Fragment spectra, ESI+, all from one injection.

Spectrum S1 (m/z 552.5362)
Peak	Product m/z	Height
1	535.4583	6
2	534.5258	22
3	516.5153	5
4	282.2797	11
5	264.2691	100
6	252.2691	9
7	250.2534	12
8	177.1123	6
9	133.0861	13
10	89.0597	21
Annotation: Peaks explained: 534.5258 C35H68NO2+, 264.2691 C18H34N+. C35H70NO3+; most likely C35H69NO3 as [M+H]+. No structure assigned. Class: Sphingolipids. Observed at 8.1 min. Energy setting: 35.

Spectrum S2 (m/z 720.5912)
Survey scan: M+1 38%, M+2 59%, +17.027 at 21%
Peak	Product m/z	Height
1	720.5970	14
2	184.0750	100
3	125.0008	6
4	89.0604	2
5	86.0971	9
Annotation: Fragments: 184.0750 C12H10NO+, 86.0971 C5H12N+. [M+H]+ of PC O-32:0, C40H82NO7P. Observed at 8.0 min. Energy setting: 35.

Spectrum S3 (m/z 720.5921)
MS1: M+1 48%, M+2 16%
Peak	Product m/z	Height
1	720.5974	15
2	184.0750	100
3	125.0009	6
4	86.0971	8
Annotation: Assigned ions: 184.0750 C12H10NO+, 125.0009 C2H6O4P+, 86.0971 C5H12N+. Ion formula C40H83NO7P+; adduct and structure open. Observed at 8.0 min. Energy setting: 35.

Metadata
Organism: Homo sapiens
MS platform: Obitrap ID-X Tribrid
Clinical group: deceased body donor
Decomposition stage: Fresh
Time: 2-10 days (fresh, pre-placement)
Method: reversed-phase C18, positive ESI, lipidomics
Material: tibial bone
Study: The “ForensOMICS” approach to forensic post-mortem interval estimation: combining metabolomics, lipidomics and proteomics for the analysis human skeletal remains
